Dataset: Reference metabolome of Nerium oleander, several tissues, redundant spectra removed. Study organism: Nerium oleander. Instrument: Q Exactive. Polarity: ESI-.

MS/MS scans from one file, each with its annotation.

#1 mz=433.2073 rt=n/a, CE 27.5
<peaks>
59.0139 / 1.00 [C2H3O2-]
</peaks>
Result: Ion formula C20H33O10-; adduct and structure open. Estimated probability 0.95.

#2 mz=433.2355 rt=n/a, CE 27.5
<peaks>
59.0138 / 0.07 [C2H3O2-]
78.9588 / 0.84 [O3P-]
96.9695 / 0.07 [H2O4P-]
152.9957 / 1.00 [C3H6O5P-]
433.2345 / 0.16 [C21H38O7P- precursor]
</peaks>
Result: Likely formula C21H39O7P ([M-H]-, ion C21H38O7P-). Estimated probability 1.00.

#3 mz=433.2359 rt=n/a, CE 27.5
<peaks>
59.0137 / 0.04
78.9589 / 0.66 [O3P-]
96.9695 / 0.09 [H2O4P-]
152.9957 / 1.00 [C3H6O5P-]
171.0060 / 0.05 [C3H8O6P-]
433.2343 / 0.09 [C21H38O7P- precursor]
</peaks>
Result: Likely formula C21H39O7P ([M-H]-, ion C21H38O7P-). Class: Glycerophospholipids. Estimated probability 1.00.

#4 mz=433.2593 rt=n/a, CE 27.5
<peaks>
59.0137 / 0.10 [C2H3O2-]
117.0344 / 0.25 [C8H5O-]
119.0501 / 0.35 [C8H7O-]
145.0294 / 1.00 [C9H5O2-]
163.0399 / 0.20 [C9H7O3-]
287.2232 / 0.09 [C16H31O4- loss of C9H6O2]
433.2596 / 0.33 [C25H37O6- precursor]
</peaks>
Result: Likely formula C25H38O6 ([M-H]-, ion C25H37O6-). Estimated probability 0.99.
Ranked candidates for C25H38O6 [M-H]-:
- O=C(O)CCCCCCCC(O)CCCCCCCOC(=O)C=Cc1ccc(O)cc1 (in silico), p=0.04
- O=C(O)CCCCCCCCC(O)CCCCCCOC(=O)C=Cc1ccc(O)cc1 (in silico), p=0.04
- O=C(O)CCCCCCCCC(CCCCCCO)OC(=O)C=Cc1ccc(O)cc1 (in silico), p=0.03
- something else, p=0.89

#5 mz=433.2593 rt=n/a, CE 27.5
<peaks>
117.0344 / 0.21 [C8H5O-]
119.0501 / 0.33 [C8H7O-]
121.0295 / 0.03
145.0294 / 1.00 [C9H5O2-]
163.0399 / 0.20 [C9H7O3-]
269.2107 / 0.02
287.2223 / 0.09 [C16H31O4- loss of C9H6O2]
433.2595 / 0.39 [C25H37O6- precursor]
</peaks>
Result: Likely formula C25H38O6 ([M-H]-, ion C25H37O6-). Estimated probability 0.99.
Ranked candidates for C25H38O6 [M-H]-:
- O=C(O)CCCCCCCC(O)CCCCCCCOC(=O)C=Cc1ccc(O)cc1 (in silico), p=0.04
- O=C(O)CCCCCCCCC(O)CCCCCCOC(=O)C=Cc1ccc(O)cc1 (in silico), p=0.04
- O=C(O)CCCCCCCCC(CCCCCCO)OC(=O)C=Cc1ccc(O)cc1 (in silico), p=0.03
- something else, p=0.89

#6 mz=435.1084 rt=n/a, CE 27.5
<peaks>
59.0138 / 0.13 [C2H3O2-]
93.0344 / 0.18 [C6H5O-]
109.0294 / 0.27 [C6H5O2-]
123.0450 / 0.29 [C7H7O2-]
151.0400 / 0.12 [C8H7O3-]
177.0192 / 0.33 [C9H5O4-]
189.0192 / 0.83
190.0271 / 0.18 [C10H6O4-•]
191.0346 / 0.17 [C10H7O4-]
217.0141 / 0.49
219.0294 / 0.16 [C11H7O5-]
231.0298 / 0.15 [C12H7O5-]
341.0665 / 1.00 [C18H13O7- loss of C6H6O]
435.1082 / 0.33 [C24H19O8- precursor]
</peaks>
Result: Likely formula C24H20O8 ([M-H]-, ion C24H19O8-). Class: Flavonoids. Estimated probability 1.00.
Ranked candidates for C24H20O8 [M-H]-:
- O=C1CC(c2ccc(O)cc2)c2c(O)cc3c(c2O1)CC(O)C(c1ccc(O)c(O)c1)O3 (in silico), p=0.09
- O=C1CC(c2ccc(O)cc2)c2c(cc(O)c3c2OC(c2ccc(O)c(O)c2)C(O)C3)O1, p=0.08
- something else, p=0.83

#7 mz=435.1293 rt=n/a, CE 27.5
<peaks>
59.0138 / 0.19
61.9882 / 0.08
81.0344 / 0.16 [C5H5O-]
83.0138 / 0.07 [C4H3O2-]
93.0344 / 0.11 [C6H5O-]
119.0500 / 0.16 [C8H7O-]
123.0450 / 0.46 [C7H7O2-]
125.0242 / 0.20 [C6H5O3-]
135.0450 / 0.03 [C8H7O2-]
149.0243 / 0.03 [C8H5O3-]
151.0035 / 0.04
167.0347 / 1.00 [C8H7O4-]
179.0347 / 0.11 [C9H7O4-]
273.0768 / 0.95 [C15H13O5- loss of C6H10O5]
</peaks>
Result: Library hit: Phloridzin; C21H24O10; [M-H]-; O=C(CCc1ccc(O)cc1)c1c(O)cc(O)cc1OC1OC(CO)C(O)C(O)C1O. Stereochemistry is not determined. (Phenylpropanoids and polyketides / Flavonoids)

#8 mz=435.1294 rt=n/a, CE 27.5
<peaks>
59.0137 / 0.03
93.0344 / 0.05 [C6H5O-]
107.0501 / 0.79 [C7H7O-]
109.0296 / 0.03
121.0293 / 0.32 [C7H5O2-]
122.0372 / 0.64 [C7H6O2-•]
137.0241 / 0.08 [C7H5O3-]
150.0322 / 0.07
151.0398 / 0.03
154.0272 / 0.07
182.0218 / 0.04
229.0868 / 1.00 [C14H13O3-]
273.0767 / 0.59 [C15H13O5- loss of C6H10O5]
435.1297 / 0.96 [C21H23O10- precursor]
</peaks>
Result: Likely formula C21H24O10 ([M-H]-, ion C21H23O10-). Class: Stilbenes. Estimated probability 0.99.
Ranked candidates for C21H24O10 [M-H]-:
- O=C(O)c1c(O)cccc1CCc1ccc(O)c(OC2OC(CO)C(O)C(O)C2O)c1, p=0.20
- something else, p=0.80

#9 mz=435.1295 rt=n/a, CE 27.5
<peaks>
59.0138 / 0.05 [C2H3O2-]
93.0344 / 0.05 [C6H5O-]
107.0501 / 0.85 [C7H7O-]
109.0294 / 0.04
121.0294 / 0.35 [C7H5O2-]
122.0372 / 0.63 [C7H6O2-•]
137.0242 / 0.10 [C7H5O3-]
150.0322 / 0.05
151.0401 / 0.04
154.0271 / 0.08
182.0220 / 0.04
229.0868 / 1.00 [C14H13O3-]
273.0767 / 0.63 [C15H13O5- loss of C6H10O5]
435.1300 / 1.00 [C21H23O10- precursor]
</peaks>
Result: Likely formula C21H24O10 ([M-H]-, ion C21H23O10-). Class: Stilbenes. Estimated probability 1.00.
Ranked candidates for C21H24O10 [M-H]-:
- O=C(O)c1c(O)cccc1CCc1ccc(O)c(OC2OC(CO)C(O)C(O)C2O)c1, p=0.20
- something else, p=0.80

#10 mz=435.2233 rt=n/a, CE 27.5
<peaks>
59.0138 / 0.65 [C2H3O2-]
71.0137 / 0.03
113.0242 / 0.03
135.0448 / 0.02
183.1389 / 0.14 [C11H19O2-]
191.0558 / 0.02
195.1388 / 0.11 [C12H19O2-]
213.1496 / 1.00 [C12H21O3-]
</peaks>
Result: Ion formula C20H35O10-; adduct and structure open. Class: Fatty Acyls. Estimated probability 0.99.

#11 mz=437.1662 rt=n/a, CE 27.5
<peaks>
59.0137 / 0.87 [C2H3O2-]
71.0137 / 0.37 [C3H3O2-]
83.0138 / 0.03
85.0294 / 0.10 [C4H5O2-]
87.0451 / 0.05 [C4H7O2-]
89.0243 / 0.46 [C3H5O3-]
95.0137 / 0.03
101.0242 / 0.25 [C4H5O3-]
113.0244 / 0.22 [C5H5O3-]
119.0347 / 0.17 [C4H7O4-]
131.0347 / 0.05 [C5H7O4-]
191.0560 / 0.16 [C7H11O6-]
323.1346 / 1.00 [C13H23O9- loss of C5H6O3]
437.1664 / 0.12 [C18H29O12- precursor]
</peaks>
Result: Ion formula C18H29O12-; adduct and structure open. Estimated probability 0.99.

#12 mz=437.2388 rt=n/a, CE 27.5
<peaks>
55.0188 / 0.11 [C3H3O-]
57.0345 / 0.08 [C3H5O-]
59.0137 / 0.77 [C2H3O2-]
71.0137 / 0.67 [C3H3O2-]
73.0293 / 0.42 [C3H5O2-]
83.0136 / 0.22 [C4H3O2-]
85.0293 / 0.46 [C4H5O2-]
89.0242 / 0.15 [C3H5O3-]
99.0087 / 0.14 [C4H3O3-]
101.0242 / 0.75 [C4H5O3-]
113.0243 / 0.28 [C5H5O3-]
161.0458 / 0.14 [C6H9O5-]
305.1968 / 0.88 [C15H29O6- loss of C5H8O4]
437.2389 / 1.00 [C20H37O10- precursor]
</peaks>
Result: Ion formula C20H37O10-; adduct and structure open. Class: Fatty Acyls. Estimated probability 1.00.
